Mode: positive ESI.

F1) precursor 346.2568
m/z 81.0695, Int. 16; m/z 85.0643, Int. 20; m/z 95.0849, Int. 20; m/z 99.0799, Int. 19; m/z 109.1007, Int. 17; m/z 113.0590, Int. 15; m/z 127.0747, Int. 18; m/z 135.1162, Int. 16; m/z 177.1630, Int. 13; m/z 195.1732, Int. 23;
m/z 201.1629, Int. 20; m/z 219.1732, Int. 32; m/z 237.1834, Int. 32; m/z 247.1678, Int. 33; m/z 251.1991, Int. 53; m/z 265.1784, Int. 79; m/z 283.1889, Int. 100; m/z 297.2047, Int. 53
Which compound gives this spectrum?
Composition C18H36NO5+; not identified further. Estimated probability 1.00. Observed at 9.9 min.
Peaks: 81.0695: C6H9+ | 85.0643: C5H9O+ | 95.0849: C7H11+ | 99.0799: C6H11O+ | 109.1007: C8H13+ | 113.0590: C6H9O2+ | 127.0747: C7H11O2+ | 135.1162: C10H15+ | 177.1630: C13H21+ | 195.1732: C13H23O+ | 201.1629: C15H21+ | 219.1732: C15H23O+ | 237.1834: C15H25O2+ | 247.1678: C16H23O2+ (loss of C2H13NO3) | 251.1991: C16H27O2+ (loss of C2H9NO3) | 265.1784: C16H25O3+ (loss of C2H11NO2) | 283.1889: C16H27O4+ (loss of C2H9NO) | 297.2047: C17H29O4+ (loss of CH7NO)

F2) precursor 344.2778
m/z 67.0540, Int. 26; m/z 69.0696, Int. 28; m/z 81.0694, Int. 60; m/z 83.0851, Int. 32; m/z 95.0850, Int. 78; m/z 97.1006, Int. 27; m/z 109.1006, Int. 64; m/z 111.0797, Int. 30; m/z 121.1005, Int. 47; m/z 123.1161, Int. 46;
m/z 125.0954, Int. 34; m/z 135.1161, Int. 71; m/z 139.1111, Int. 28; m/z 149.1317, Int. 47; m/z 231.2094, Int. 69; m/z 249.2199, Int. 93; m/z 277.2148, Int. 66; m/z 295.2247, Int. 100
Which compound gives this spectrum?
Composition C19H38NO4+; not identified further. Estimated probability 1.00. Observed at 9.9 min.
Peaks: 67.0540: C5H7+ | 69.0696: C5H9+ | 81.0694: C6H9+ | 83.0851: C6H11+ | 95.0850: C7H11+ | 97.1006: C7H13+ | 109.1006: C8H13+ | 111.0797: C7H11O+ | 121.1005: C9H13+ | 123.1161: C9H15+ | 125.0954: C8H13O+ | 135.1161: C10H15+ | 139.1111: C9H15O+ | 149.1317: C11H17+ | 231.2094: C17H27+ | 249.2199: C17H29O+ (loss of C2H9NO3) | 277.2148: C18H29O2+ (loss of CH9NO2) | 295.2247: C18H31O3+ (loss of CH7NO)

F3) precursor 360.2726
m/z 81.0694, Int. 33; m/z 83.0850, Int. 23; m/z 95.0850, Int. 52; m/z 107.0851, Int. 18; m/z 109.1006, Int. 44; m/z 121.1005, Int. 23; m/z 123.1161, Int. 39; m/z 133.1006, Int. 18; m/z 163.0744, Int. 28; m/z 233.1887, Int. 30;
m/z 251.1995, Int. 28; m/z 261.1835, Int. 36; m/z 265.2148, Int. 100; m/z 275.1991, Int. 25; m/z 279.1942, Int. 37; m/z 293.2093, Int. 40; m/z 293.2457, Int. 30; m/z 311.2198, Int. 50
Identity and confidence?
Composition C19H38NO5+; not identified further. Estimated probability 1.00. Observed at 9.9 min.
Peaks: 81.0694: C6H9+ | 83.0850: C6H11+ | 95.0850: C7H11+ | 107.0851: C8H11+ | 109.1006: C8H13+ | 121.1005: C9H13+ | 123.1161: C9H15+ | 133.1006: C10H13+ | 163.0744: C10H11O2+ | 233.1887: C16H25O+ | 251.1995: C16H27O2+ | 261.1835: C17H25O2+ (loss of C2H13NO3) | 265.2148: C17H29O2+ (loss of C2H9NO3) | 275.1991: C18H27O2+ (loss of CH11NO3) | 279.1942: C17H27O3+ (loss of C2H11NO2) | 293.2093: C18H29O3+ (loss of CH9NO2) | 311.2198: C18H31O4+ (loss of CH7NO)

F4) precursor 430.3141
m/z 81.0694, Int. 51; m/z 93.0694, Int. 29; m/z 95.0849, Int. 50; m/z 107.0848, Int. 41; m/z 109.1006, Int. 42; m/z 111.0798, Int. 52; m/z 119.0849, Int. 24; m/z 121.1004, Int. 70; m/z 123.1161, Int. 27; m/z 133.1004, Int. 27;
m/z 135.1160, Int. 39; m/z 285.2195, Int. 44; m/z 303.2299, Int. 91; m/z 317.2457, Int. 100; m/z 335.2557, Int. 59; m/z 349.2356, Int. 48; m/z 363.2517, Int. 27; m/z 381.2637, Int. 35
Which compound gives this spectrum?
Ion C23H44NO6+, likely [M+NH4]+ of C23H40O6; structure open. Estimated probability 0.95. Observed at 9.9 min.
Peaks: 81.0694: C6H9+ | 93.0694: C7H9+ | 95.0849: C7H11+ | 107.0848: C8H11+ | 109.1006: C8H13+ | 111.0798: C7H11O+ | 119.0849: C9H11+ | 121.1004: C9H13+ | 123.1161: C9H15+ | 133.1004: C10H13+ | 135.1160: C10H15+ | 285.2195: C20H29O+ | 303.2299: C20H31O2+ | 317.2457: C21H33O2+ | 335.2557: C21H35O3+ (loss of C2H9NO3) | 349.2356: C21H33O4+ (loss of C2H11NO2) | 363.2517: C22H35O4+ (loss of CH9NO2)

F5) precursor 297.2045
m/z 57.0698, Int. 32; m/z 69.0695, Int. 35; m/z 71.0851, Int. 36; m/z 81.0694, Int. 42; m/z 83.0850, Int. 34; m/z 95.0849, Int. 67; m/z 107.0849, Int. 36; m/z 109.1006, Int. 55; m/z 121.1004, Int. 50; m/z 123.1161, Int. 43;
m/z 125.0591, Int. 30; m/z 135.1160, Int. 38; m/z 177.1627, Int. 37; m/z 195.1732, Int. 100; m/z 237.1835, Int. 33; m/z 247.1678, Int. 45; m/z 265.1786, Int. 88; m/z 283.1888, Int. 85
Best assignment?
Ion formula probably C17H29O4+. Estimated probability 0.80. Observed at 9.9 min.
Peaks: 57.0698: C4H9+ | 69.0695: C5H9+ | 71.0851: C5H11+ | 81.0694: C6H9+ | 83.0850: C6H11+ | 95.0849: C7H11+ | 107.0849: C8H11+ | 109.1006: C8H13+ | 121.1004: C9H13+ | 123.1161: C9H15+ | 125.0591: C7H9O2+ | 135.1160: C10H15+ | 177.1627: C13H21+ | 195.1732: C13H23O+ | 237.1835: C15H25O2+ (loss of C2H4O2) | 247.1678: C16H23O2+ (loss of CH6O2) | 265.1786: C16H25O3+ (loss of CH4O) | 283.1888: C16H27O4+ (loss of CH2)

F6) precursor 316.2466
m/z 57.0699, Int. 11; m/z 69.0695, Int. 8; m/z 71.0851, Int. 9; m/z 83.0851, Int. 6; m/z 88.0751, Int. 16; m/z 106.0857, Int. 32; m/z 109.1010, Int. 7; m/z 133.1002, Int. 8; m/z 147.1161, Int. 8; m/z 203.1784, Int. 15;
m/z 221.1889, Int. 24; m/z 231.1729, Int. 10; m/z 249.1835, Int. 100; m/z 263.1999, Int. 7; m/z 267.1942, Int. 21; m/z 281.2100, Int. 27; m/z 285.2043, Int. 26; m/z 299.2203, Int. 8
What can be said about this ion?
Composition C17H34NO4+; not identified further. Estimated probability 1.00. Observed at 9.9 min.
Peaks: 57.0699: C4H9+ | 69.0695: C5H9+ | 71.0851: C5H11+ | 83.0851: C6H11+ | 109.1010: C8H13+ | 133.1002: C10H13+ | 147.1161: C11H15+ | 203.1784: C15H23+ | 221.1889: C15H25O+ (loss of C2H9NO3) | 231.1729: C16H23O+ (loss of CH11NO3) | 249.1835: C16H25O2+ (loss of CH9NO2) | 263.1999: C17H27O2+ (loss of 2 H2O + NH3) | 267.1942: C16H27O3+ (loss of CH7NO) | 281.2100: C17H29O3+ (loss of H2O + NH3) | 285.2043: C16H29O4+ (loss of CH5N) | 299.2203: C17H31O4+ (loss of NH3)

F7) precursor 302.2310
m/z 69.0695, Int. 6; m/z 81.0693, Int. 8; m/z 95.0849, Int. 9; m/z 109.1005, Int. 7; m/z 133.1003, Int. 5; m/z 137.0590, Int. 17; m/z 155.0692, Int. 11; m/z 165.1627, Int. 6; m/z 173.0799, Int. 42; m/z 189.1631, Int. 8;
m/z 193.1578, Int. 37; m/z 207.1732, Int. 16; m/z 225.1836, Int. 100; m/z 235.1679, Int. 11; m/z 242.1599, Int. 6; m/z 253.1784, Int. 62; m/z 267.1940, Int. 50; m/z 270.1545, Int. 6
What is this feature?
Composition C16H32NO4+; not identified further. Estimated probability 1.00. Observed at 9.9 min.
Peaks: 69.0695: C5H9+ | 81.0693: C6H9+ | 95.0849: C7H11+ | 109.1005: C8H13+ | 133.1003: C10H13+ | 137.0590: C8H9O2+ | 155.0692: C8H11O3+ | 165.1627: C12H21+ | 173.0799: C8H13O4+ | 189.1631: C14H21+ | 193.1578: C13H21O+ | 207.1732: C14H23O+ (loss of C2H9NO3) | 225.1836: C14H25O2+ (loss of C2H7NO2) | 235.1679: C15H23O2+ (loss of CH9NO2) | 253.1784: C15H25O3+ (loss of CH7NO) | 267.1940: C16H27O3+ (loss of H2O + NH3)

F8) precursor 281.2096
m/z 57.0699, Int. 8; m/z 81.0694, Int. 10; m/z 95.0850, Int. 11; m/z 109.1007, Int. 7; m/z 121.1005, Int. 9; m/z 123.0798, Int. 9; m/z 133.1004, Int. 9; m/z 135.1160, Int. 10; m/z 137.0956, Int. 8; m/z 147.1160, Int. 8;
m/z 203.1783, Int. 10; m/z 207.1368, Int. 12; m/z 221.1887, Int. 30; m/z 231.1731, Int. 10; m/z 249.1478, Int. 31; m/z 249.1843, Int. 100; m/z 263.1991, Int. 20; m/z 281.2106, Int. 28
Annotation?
Composition C17H29O3+; not identified further. Estimated probability 1.00. Observed at 9.9 min.
Peaks: 57.0699: C4H9+ | 81.0694: C6H9+ | 95.0850: C7H11+ | 109.1007: C8H13+ | 121.1005: C9H13+ | 123.0798: C8H11O+ | 133.1004: C10H13+ | 135.1160: C10H15+ | 137.0956: C9H13O+ | 147.1160: C11H15+ | 203.1783: C15H23+ (loss of C2H6O3) | 207.1368: C13H19O2+ (loss of C4H10O) | 221.1887: C15H25O+ (loss of C2H4O2) | 231.1731: C16H23O+ (loss of CH6O2) | 249.1843: C16H25O2+ (loss of CH4O) | 263.1991: C17H27O2+ (loss of H2O) | 281.2106: C17H29O3+ precursor

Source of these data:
Source given for the study: environmental samples
Sample metadata: extract: PPL solid-phase extraction; material: algae extract 5% in marine DOM; method: laboratory 30
Project: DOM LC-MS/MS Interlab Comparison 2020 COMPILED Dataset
